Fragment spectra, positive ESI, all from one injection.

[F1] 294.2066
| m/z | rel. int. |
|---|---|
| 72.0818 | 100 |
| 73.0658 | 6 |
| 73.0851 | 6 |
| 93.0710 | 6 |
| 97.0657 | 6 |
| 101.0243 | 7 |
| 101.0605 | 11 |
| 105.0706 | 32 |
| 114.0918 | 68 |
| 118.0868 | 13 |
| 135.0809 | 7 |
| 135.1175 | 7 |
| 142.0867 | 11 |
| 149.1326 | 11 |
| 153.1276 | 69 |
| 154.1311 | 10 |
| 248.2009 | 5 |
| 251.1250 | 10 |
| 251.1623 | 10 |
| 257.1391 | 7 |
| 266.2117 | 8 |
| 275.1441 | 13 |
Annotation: Ion C17H28NO3+, likely [M+H]+ of C17H27NO3; structure open. tR 8.6 min.
Peak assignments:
266.2117 C16H28NO2+ (loss of CO)
248.2009 C16H26NO+ (loss of CH2O2)
153.1276 C10H17O+
149.1326 C11H17+
142.0867 C7H12NO2+
135.1175 C10H15+
135.0809 C9H11O+
118.0868 C5H12NO2+
114.0918 C6H12NO+
105.0706 C8H9+
101.0605 C5H9O2+
101.0243 C4H5O3+
97.0657 C6H9O+
93.0710 C7H9+
73.0658 C4H9O+
72.0818 C4H10N+

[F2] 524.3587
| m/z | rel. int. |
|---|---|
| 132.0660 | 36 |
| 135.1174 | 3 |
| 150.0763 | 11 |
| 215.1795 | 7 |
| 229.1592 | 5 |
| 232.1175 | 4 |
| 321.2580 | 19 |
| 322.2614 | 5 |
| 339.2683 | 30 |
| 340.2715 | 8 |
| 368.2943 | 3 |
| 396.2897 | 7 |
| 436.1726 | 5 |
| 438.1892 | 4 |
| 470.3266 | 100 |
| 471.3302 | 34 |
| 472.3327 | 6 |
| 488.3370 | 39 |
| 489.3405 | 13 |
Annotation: Ion C29H50NO7+, likely [M+H]+ of C29H49NO7; structure open. tR 8.6 min.
Peak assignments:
488.3370 C29H46NO5+ (loss of 2 H2O)
470.3266 C29H44NO4+ (loss of 3 H2O)
396.2897 C26H38NO2+
229.1592 C16H21O+
215.1795 C16H23+
150.0763 C5H12NO4+
132.0660 C5H10NO3+
Structure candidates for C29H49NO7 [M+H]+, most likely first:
0.21 CC(CCC(=O)NCC(=O)OCC(O)CO)C1CCC2C3CCC4CC(O)CCC4(C)C3CC(O)C12C (in silico)
0.79 not listed

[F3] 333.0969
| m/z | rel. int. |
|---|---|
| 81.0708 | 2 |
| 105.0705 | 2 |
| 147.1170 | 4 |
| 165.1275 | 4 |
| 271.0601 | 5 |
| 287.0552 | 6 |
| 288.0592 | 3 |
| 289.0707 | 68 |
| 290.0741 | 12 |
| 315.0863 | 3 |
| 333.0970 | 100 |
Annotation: Ion C17H17O7+, likely [M+H]+ of C17H16O7; structure open. tR 8.6 min.
Peak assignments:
333.0970 C17H17O7+ (precursor)
315.0863 C17H15O6+ (loss of H2O)
289.0707 C15H13O6+ (loss of C2H4O)
287.0552 C15H11O6+ (loss of C2H6O)
271.0601 C15H11O5+ (loss of C2H6O2)

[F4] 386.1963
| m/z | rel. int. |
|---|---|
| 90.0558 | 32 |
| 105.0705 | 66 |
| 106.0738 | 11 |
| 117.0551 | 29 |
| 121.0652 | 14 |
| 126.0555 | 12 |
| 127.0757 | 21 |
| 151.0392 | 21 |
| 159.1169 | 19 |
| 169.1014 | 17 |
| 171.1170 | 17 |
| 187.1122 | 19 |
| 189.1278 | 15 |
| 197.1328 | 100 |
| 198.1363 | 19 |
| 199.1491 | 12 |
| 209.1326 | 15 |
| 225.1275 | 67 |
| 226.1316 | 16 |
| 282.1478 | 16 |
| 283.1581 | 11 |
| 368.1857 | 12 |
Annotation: Composition C22H28NO5+; not identified further. tR 8.6 min.
Peak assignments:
368.1857 C22H26NO4+ (loss of H2O)
283.1581 C18H21NO2+•
282.1478 C15H22O5+•
225.1275 C16H17O+
209.1326 C16H17+
199.1491 C15H19+
197.1328 C15H17+
189.1278 C13H17O+
187.1122 C13H15O+
171.1170 C13H15+
169.1014 C13H13+
159.1169 C12H15+
151.0392 C8H7O3+
127.0757 C7H11O2+
126.0555 C6H8NO2+
121.0652 C8H9O+
117.0551 C5H9O3+
105.0705 C8H9+
90.0558 C3H8NO2+

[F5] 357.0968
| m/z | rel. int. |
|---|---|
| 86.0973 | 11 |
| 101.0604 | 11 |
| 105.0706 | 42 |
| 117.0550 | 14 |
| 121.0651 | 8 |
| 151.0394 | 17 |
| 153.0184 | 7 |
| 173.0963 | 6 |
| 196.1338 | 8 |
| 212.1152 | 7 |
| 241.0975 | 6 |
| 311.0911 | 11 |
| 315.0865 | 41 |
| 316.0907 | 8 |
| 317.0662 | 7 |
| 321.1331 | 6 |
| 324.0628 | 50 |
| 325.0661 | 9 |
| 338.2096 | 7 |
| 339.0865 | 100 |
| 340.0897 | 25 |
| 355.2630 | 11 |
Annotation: Formula only (level 4): ion C19H17O7+; adduct uncertain. tR 8.7 min.
Peak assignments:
339.0865 C19H15O6+ (loss of H2O)
324.0628 C18H12O6+•
317.0662 C16H13O7+ (loss of C3H4)
315.0865 C17H15O6+ (loss of C2H2O)
311.0911 C18H15O5+ (loss of CH2O2)
173.0963 C12H13O+
153.0184 C7H5O4+
151.0394 C8H7O3+
121.0651 C8H9O+
117.0550 C5H9O3+
105.0706 C8H9+
101.0604 C5H9O2+

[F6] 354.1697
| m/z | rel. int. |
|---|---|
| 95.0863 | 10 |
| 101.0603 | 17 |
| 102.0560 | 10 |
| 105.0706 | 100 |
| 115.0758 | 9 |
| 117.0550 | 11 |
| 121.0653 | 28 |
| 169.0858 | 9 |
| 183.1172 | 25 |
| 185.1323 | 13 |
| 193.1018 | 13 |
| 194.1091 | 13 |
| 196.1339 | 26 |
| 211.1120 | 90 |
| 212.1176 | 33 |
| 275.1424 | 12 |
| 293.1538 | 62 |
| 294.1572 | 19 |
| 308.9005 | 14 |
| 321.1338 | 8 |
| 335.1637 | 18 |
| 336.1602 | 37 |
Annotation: Composition C21H24NO4+; not identified further. tR 8.7 min.
Peak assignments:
336.1602 C21H22NO3+ (loss of H2O)
293.1538 C20H21O2+ (loss of CH3NO2)
211.1120 C15H15O+
196.1339 C11H18NO2+
194.1091 C15H14+•
193.1018 C15H13+
185.1323 C14H17+
183.1172 C14H15+
169.0858 C9H13O3+
121.0653 C8H9O+
117.0550 C5H9O3+
115.0758 C6H11O2+
105.0706 C8H9+
102.0560 C4H8NO2+
101.0603 C5H9O2+
95.0863 C7H11+

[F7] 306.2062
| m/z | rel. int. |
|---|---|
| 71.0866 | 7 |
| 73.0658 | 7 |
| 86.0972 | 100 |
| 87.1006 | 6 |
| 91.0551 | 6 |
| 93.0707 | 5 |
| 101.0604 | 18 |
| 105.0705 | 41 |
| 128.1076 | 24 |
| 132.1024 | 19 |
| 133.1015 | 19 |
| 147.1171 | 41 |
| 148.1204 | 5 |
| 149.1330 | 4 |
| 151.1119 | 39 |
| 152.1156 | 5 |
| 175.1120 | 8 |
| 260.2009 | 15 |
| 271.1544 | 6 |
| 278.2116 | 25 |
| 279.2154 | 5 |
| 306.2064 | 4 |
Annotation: Composition C18H28NO3+; not identified further. Class: Carboxylic acids and derivatives. tR 8.7 min.
Peak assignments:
306.2064 C18H28NO3+ (precursor)
278.2116 C17H28NO2+ (loss of CO)
260.2009 C17H26NO+ (loss of CH2O2)
175.1120 C12H15O+
151.1119 C10H15O+
149.1330 C11H17+
147.1171 C11H15+
133.1015 C10H13+
132.1024 C6H14NO2+
128.1076 C7H14NO+
105.0705 C8H9+
101.0604 C5H9O2+
93.0707 C7H9+
91.0551 C7H7+
86.0972 C5H12N+
73.0658 C4H9O+
71.0866 C5H11+

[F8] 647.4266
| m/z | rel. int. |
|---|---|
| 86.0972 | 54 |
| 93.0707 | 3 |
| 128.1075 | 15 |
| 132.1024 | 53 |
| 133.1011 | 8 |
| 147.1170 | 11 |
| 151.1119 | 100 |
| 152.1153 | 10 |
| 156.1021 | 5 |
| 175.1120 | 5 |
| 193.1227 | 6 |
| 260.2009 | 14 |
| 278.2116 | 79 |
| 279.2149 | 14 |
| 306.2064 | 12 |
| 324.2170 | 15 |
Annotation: Composition C36H59N2O8+; not identified further. tR 8.7 min.
Peak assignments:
324.2170 C18H30NO4+
306.2064 C18H28NO3+
278.2116 C17H28NO2+
260.2009 C17H26NO+
193.1227 C12H17O2+
175.1120 C12H15O+
156.1021 C8H14NO2+
151.1119 C10H15O+
147.1170 C11H15+
133.1011 C10H13+
132.1024 C6H14NO2+
128.1075 C7H14NO+
86.0972 C5H12N+
Structure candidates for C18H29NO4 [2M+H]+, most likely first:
0.30 JA-L-Ile, CCC=CCC1C(=O)CCC1CC(=O)NC(C(=O)O)C(C)CC
0.05 CCC=CCC1C(=O)CCC1CC(=O)NC(CC(C)C)C(=O)O
0.65 not listed

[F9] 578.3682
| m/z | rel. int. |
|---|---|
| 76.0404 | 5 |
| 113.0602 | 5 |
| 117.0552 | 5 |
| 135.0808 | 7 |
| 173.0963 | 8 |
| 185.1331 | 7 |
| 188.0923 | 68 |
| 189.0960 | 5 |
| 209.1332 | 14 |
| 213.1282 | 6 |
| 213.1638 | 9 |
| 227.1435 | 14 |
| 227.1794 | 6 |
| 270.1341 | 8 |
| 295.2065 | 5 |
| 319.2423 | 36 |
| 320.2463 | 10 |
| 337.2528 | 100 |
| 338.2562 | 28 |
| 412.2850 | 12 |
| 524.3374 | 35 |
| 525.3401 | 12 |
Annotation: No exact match. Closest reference: Asp-CA, CC(CCC(=O)NC(CC(=O)O)C(=O)O)C1CCC2C3C(O)CC4CC(O)CCC4(C)C3CC(O)C12C ([M+H]+ 524.3218), shifted by +54.0470 (+C4H6). Ion C32H52NO8+, neutral C32H51NO8. The link is tentative. tR 8.7 min.
Peak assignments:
524.3374 C32H46NO5+ (loss of 3 H2O)
337.2528 C24H33O+
295.2065 C21H27O+
270.1341 C13H20NO5+
227.1794 C17H23+
227.1435 C16H19O+
213.1638 C16H21+
209.1332 C16H17+
188.0923 C8H14NO4+
185.1331 C14H17+

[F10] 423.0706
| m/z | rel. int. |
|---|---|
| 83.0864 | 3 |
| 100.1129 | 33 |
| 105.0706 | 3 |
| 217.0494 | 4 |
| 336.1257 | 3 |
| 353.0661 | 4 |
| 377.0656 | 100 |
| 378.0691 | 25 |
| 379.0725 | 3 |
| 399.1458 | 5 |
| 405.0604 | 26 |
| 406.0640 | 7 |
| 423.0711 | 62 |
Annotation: Ion C22H15O9+, likely [M+H]+ of C22H14O9; structure open. tR 8.7 min.
Peak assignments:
423.0711 C22H15O9+ (precursor)
405.0604 C22H13O8+ (loss of H2O)
377.0656 C21H13O7+ (loss of CH2O2)
353.0661 C19H13O7+ (loss of C3H2O2)
Structure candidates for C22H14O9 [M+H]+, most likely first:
0.20 Aurintricarboxylic acid, O=C(O)C1=CC(=C(c2ccc(O)c(C(=O)O)c2)c2ccc(O)c(C(=O)O)c2)C=CC1=O
0.80 not listed

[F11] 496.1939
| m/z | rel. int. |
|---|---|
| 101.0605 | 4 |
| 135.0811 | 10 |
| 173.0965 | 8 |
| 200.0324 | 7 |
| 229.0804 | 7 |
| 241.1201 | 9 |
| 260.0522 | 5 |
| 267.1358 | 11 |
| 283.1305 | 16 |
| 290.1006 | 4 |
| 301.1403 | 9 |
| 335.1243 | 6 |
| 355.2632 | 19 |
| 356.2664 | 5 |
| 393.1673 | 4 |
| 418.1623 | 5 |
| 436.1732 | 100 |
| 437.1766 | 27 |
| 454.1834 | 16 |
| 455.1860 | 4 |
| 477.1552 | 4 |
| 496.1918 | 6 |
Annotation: Ion C25H31NNaO8+, likely [M+Na]+ of C25H31NO8; structure open. tR 8.7 min.
Peak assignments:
496.1918 C25H31NNaO8+ (precursor)
454.1834 C23H29NNaO7+ (loss of C2H2O)
436.1732 C23H27NNaO6+ (loss of C2H4O2)
418.1623 C23H25NNaO5+ (loss of C2H6O3)
393.1673 C22H26NaO5+
290.1006 C13H17NNaO5+
283.1305 C16H20NaO3+
267.1358 C16H20NaO2+
241.1201 C14H18NaO2+
200.0324 C9H7NNaO3+
173.0965 C12H13O+
135.0811 C9H11O+
101.0605 C5H9O2+

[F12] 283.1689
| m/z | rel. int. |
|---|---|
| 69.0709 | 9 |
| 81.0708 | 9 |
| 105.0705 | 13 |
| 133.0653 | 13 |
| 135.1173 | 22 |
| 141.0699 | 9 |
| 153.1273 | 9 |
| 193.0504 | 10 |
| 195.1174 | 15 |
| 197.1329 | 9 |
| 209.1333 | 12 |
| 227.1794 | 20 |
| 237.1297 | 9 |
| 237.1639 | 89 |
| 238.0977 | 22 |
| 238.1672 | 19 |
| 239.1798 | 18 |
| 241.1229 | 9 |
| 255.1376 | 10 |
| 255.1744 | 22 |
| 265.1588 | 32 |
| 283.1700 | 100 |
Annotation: Composition C19H23O2+; not identified further. tR 8.8 min.
Peak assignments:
283.1700 C19H23O2+ (precursor)
265.1588 C19H21O+ (loss of H2O)
255.1744 C18H23O+ (loss of CO)
255.1376 C17H19O2+ (loss of C2H4)
241.1229 C16H17O2+ (loss of C3H6)
239.1798 C18H23+ (loss of CO2)
237.1639 C18H21+ (loss of CH2O2)
227.1794 C17H23+ (loss of C2O2)
209.1333 C16H17+ (loss of C3H6O2)
197.1329 C15H17+ (loss of C4H6O2)
195.1174 C15H15+ (loss of C4H8O2)
153.1273 C10H17O+
141.0699 C11H9+
135.1173 C10H15+
133.0653 C9H9O+
105.0705 C8H9+
81.0708 C6H9+
69.0709 C5H9+

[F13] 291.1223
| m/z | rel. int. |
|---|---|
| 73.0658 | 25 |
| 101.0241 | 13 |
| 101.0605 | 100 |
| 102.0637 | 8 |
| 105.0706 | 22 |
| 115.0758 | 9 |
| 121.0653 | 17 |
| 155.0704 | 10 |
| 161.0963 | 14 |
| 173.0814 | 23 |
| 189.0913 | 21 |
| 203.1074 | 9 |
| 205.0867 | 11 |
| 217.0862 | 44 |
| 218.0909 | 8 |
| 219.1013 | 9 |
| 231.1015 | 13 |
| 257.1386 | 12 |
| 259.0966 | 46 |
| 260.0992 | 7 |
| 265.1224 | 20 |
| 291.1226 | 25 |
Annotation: Composition C16H19O5+; not identified further. tR 8.8 min.
Peak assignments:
291.1226 C16H19O5+ (precursor)
259.0966 C15H15O4+ (loss of CH4O)
231.1015 C14H15O3+ (loss of C2H4O2)
219.1013 C13H15O3+ (loss of C3H4O2)
217.0862 C13H13O3+ (loss of C3H6O2)
205.0867 C12H13O3+ (loss of C4H6O2)
203.1074 C13H15O2+ (loss of C3H4O3)
189.0913 C12H13O2+
173.0814 C8H13O4+
161.0963 C11H13O+
155.0704 C8H11O3+
121.0653 C8H9O+
115.0758 C6H11O2+
105.0706 C8H9+
101.0605 C5H9O2+
101.0241 C4H5O3+
73.0658 C4H9O+

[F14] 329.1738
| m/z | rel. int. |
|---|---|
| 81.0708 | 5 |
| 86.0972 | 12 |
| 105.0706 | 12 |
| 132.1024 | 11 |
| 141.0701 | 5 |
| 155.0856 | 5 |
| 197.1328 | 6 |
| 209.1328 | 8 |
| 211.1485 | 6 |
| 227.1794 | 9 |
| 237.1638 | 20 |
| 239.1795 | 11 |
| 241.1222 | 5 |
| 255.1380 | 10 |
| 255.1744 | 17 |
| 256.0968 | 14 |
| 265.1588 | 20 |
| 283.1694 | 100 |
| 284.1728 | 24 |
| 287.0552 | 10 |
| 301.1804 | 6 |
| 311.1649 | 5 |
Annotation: The ion is best explained as C20H25O4+. tR 8.8 min.
Peak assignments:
311.1649 C20H23O3+ (loss of H2O)
301.1804 C19H25O3+ (loss of CO)
283.1694 C19H23O2+ (loss of CH2O2)
265.1588 C19H21O+ (loss of CH2O2 + H2O)
255.1744 C18H23O+ (loss of C2H2O3)
255.1380 C17H19O2+ (loss of C3H6O2)
241.1222 C16H17O2+ (loss of C4H8O2)
239.1795 C18H23+ (loss of C2H2O4)
237.1638 C18H21+ (loss of C2H4O4)
227.1794 C17H23+
211.1485 C16H19+
209.1328 C16H17+
197.1328 C15H17+
155.0856 C12H11+
141.0701 C11H9+
105.0706 C8H9+
81.0708 C6H9+

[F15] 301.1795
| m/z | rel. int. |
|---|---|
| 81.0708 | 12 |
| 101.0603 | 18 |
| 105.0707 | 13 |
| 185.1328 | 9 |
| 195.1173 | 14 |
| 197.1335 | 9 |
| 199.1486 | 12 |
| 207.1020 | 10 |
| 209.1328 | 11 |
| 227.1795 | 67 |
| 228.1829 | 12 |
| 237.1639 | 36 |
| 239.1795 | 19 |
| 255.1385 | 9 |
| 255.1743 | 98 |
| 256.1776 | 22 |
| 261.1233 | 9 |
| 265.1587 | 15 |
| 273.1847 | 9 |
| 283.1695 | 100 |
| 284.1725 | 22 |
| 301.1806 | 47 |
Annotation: Composition C19H25O3+; not identified further. tR 8.8 min.
Peak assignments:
301.1806 C19H25O3+ (precursor)
283.1695 C19H23O2+ (loss of H2O)
273.1847 C18H25O2+ (loss of CO)
265.1587 C19H21O+ (loss of 2 H2O)
255.1743 C18H23O+ (loss of CH2O2)
255.1385 C17H19O2+ (loss of C2H6O)
239.1795 C18H23+ (loss of CH2O3)
237.1639 C18H21+ (loss of CH2O2 + H2O)
227.1795 C17H23+ (loss of C2H2O3)
209.1328 C16H17+ (loss of C3H8O3)
207.1020 C12H15O3+ (loss of C7H10)
199.1486 C15H19+
197.1335 C15H17+
195.1173 C15H15+
185.1328 C14H17+
105.0707 C8H9+
101.0603 C5H9O2+
81.0708 C6H9+

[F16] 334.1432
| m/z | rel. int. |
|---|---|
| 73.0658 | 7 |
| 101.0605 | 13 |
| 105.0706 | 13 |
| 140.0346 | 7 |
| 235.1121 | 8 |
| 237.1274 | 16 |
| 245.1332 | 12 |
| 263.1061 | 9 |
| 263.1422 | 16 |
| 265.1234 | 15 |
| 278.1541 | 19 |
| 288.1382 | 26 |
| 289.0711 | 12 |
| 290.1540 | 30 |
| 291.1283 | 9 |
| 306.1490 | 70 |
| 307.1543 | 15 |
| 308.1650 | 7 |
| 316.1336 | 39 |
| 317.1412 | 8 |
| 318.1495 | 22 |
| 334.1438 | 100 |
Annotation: Composition C21H20NO3+; not identified further. tR 8.8 min.
Peak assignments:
334.1438 C21H20NO3+ (precursor)
317.1412 C21H19NO2+•
316.1336 C21H18NO2+ (loss of H2O)
306.1490 C20H20NO2+ (loss of CO)
290.1540 C20H20NO+ (loss of CO2)
288.1382 C20H18NO+ (loss of CH2O2)
278.1541 C19H20NO+ (loss of C2O2)
265.1234 C18H17O2+ (loss of C3H3NO)
245.1332 C19H17+ (loss of C2H3NO3)
237.1274 C17H17O+ (loss of C4H3NO2)
235.1121 C17H15O+ (loss of C4H5NO2)
140.0346 C6H6NO3+
105.0706 C8H9+
101.0605 C5H9O2+
73.0658 C4H9O+

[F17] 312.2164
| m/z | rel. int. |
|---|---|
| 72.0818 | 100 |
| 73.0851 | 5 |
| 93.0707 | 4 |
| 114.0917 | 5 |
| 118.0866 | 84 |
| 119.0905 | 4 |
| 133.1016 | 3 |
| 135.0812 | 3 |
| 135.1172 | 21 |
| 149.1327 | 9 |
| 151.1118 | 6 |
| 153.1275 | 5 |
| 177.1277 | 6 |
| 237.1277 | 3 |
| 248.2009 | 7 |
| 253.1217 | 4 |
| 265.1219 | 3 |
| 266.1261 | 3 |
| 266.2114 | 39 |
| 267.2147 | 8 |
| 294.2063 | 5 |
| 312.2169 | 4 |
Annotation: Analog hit: FA 12:2 amide of valine | [M+H]+ | delta +15.9949 | +O. That gives C17H29NO4 ([M+H]+). The scaffold is a hypothesis. tR 8.8 min.
Peak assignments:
312.2169 C17H30NO4+ (precursor)
294.2063 C17H28NO3+ (loss of H2O)
266.2114 C16H28NO2+ (loss of CH2O2)
177.1277 C12H17O+
153.1275 C10H17O+
151.1118 C10H15O+
135.1172 C10H15+
135.0812 C9H11O+
133.1016 C10H13+
118.0866 C5H12NO2+
93.0707 C7H9+
72.0818 C4H10N+

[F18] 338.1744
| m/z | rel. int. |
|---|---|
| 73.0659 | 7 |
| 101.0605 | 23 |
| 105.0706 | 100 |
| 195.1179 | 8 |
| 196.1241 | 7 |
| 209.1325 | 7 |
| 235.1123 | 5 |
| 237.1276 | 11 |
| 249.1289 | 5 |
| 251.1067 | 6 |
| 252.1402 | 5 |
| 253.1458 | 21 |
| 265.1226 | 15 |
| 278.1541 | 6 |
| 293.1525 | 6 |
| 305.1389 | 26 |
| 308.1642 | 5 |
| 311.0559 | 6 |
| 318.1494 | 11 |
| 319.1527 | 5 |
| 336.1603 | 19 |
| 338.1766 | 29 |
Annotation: Tentative composition C21H24NO3+. tR 8.8 min.
Peak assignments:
338.1766 C21H24NO3+ (precursor)
308.1642 C20H22NO2+ (loss of CH2O)
278.1541 C19H20NO+ (loss of C2H4O2)
265.1226 C18H17O2+ (loss of C3H7NO)
253.1458 C17H19NO+•
252.1402 C17H18NO+ (loss of C4H6O2)
251.1067 C17H15O2+ (loss of C4H9NO)
249.1289 C18H17O+ (loss of C3H7NO2)
237.1276 C17H17O+
235.1123 C17H15O+
209.1325 C16H17+
195.1179 C15H15+
105.0706 C8H9+
101.0605 C5H9O2+
73.0659 C4H9O+

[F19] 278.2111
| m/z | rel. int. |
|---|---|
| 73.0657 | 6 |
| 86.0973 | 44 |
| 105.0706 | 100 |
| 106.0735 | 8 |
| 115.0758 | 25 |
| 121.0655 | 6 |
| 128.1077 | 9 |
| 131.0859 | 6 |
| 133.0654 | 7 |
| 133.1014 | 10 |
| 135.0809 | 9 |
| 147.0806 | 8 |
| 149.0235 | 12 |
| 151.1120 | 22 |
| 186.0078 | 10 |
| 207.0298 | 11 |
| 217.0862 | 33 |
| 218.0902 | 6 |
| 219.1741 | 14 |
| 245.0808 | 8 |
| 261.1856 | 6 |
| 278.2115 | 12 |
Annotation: Composition C17H28NO2+; not identified further. tR 8.9 min.
Peak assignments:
278.2115 C17H28NO2+ (precursor)
261.1856 C17H25O2+ (loss of NH3)
219.1741 C15H23O+ (loss of C2H5NO)
151.1120 C10H15O+
147.0806 C10H11O+
135.0809 C9H11O+
133.1014 C10H13+
133.0654 C9H9O+
131.0859 C10H11+
128.1077 C7H14NO+
121.0655 C8H9O+
115.0758 C6H11O2+
105.0706 C8H9+
86.0973 C5H12N+
73.0657 C4H9O+

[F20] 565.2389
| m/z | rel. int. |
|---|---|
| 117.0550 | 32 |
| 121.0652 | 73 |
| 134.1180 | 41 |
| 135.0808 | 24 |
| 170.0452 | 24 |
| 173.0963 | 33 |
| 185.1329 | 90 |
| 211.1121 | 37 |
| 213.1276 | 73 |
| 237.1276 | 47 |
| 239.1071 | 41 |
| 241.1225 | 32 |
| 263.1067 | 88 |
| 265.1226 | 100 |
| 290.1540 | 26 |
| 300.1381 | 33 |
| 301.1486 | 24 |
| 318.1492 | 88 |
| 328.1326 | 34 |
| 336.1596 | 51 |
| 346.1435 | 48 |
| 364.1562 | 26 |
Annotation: Composition C27H37N2O11+; not identified further. Another ion of the same compound would help confirm this. tR 8.9 min.
Peak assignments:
346.1435 C19H22O6+•
336.1596 C21H22NO3+
328.1326 C19H20O5+•
301.1486 C21H19NO+•
300.1381 C21H18NO+
290.1540 C20H20NO+
265.1226 C18H17O2+
263.1067 C18H15O2+
241.1225 C16H17O2+
239.1071 C16H15O2+
237.1276 C17H17O+
213.1276 C15H17O+
211.1121 C15H15O+
185.1329 C14H17+
173.0963 C12H13O+
170.0452 C7H8NO4+
135.0808 C9H11O+
134.1180 C6H16NO2+
121.0652 C8H9O+
117.0550 C5H9O3+

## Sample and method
Sample origin: Fusarium fujikuroi
MS platform: Q Exactive
Run details: material: culture extract; medium: low-nitrogen ICI medium (6 mM NH4NO3); treatment: unconditioned medium control
Data set: Fusarium
Keywords: Co-Culture 10% ICI 100% ICI
MassIVE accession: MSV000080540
